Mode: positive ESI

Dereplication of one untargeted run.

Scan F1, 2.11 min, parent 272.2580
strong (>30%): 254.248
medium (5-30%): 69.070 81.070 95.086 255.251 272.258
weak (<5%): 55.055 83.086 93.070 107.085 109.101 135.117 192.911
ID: Likely formula C16H33NO2 ([M+H]+, ion C16H34NO2+).
Peak assignments: 272.258 = precursor; 254.248 = C16H32NO+; 95.086 = C7H11+; 93.070 = C7H9+; 81.070 = C6H9+; 69.070 = C5H9+

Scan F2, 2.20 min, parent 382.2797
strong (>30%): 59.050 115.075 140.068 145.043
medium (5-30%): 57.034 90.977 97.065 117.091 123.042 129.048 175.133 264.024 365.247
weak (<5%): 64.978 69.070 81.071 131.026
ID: Likely formula C18H36O7 ([M+NH4]+, ion C18H40NO7+).
Peak assignments: 175.133 = C9H19O3+; 117.091 = C6H13O2+; 115.075 = C6H11O2+; 97.065 = C6H9O+; 81.071 = C6H9+; 69.070 = C5H9+; 59.050 = C3H7O+; 57.034 = C3H5O+

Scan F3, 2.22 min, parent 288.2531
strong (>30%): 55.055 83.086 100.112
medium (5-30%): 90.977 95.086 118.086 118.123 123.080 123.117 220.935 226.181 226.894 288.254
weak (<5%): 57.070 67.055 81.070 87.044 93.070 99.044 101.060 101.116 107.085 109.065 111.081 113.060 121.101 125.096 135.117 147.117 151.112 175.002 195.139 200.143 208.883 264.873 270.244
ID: Likely formula C16H33NO3 ([M+H]+, ion C16H34NO3+).
Peak assignments: 288.254 = precursor; 226.181 = C13H24NO2+; 151.112 = C10H15O+; 123.117 = C9H15+; 123.080 = C8H11O+; 118.123 = C6H16NO+; 118.086 = C5H12NO2+; 113.060 = C6H9O2+; 111.081 = C7H11O+; 100.112 = C6H14N+; 95.086 = C7H11+; 83.086 = C6H11+; 81.070 = C6H9+; 67.055 = C5H7+; 55.055 = C4H7+

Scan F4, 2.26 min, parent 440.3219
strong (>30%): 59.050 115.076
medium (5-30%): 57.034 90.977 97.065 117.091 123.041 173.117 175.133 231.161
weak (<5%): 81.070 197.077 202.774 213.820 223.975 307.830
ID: Likely formula C21H42O8 ([M+NH4]+, ion C21H46NO8+).
Peak assignments: 175.133 = C9H19O3+; 173.117 = C9H17O3+; 117.091 = C6H13O2+; 115.076 = C6H11O2+; 97.065 = C6H9O+; 81.070 = C6H9+; 59.050 = C3H7O+; 57.034 = C3H5O+
Candidates for C21H42O8 [M+NH4]+, with the chance of each: CC(O)COC(C)COC(C)COC(C)COC(C)COC(C)COCC1CO1 (in silico), p=10%; CC(=O)COC(C)COC(C)COC(C)COC(C)COC(C)COC(C)CO (in silico), p=3%; other, p=87%

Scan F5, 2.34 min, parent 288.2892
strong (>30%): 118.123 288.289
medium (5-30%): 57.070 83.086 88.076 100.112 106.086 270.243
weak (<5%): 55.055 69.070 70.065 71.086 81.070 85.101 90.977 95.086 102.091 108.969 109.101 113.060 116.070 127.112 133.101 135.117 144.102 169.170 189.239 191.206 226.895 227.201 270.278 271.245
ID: Ion formula C17H38NO2+; adduct and structure open.
Peak assignments: 288.289 = precursor; 270.278 = C17H36NO+; 109.101 = C8H13+; 83.086 = C6H11+; 81.070 = C6H9+; 71.086 = C5H11+; 69.070 = C5H9+; 57.070 = C4H9+; 55.055 = C4H7+
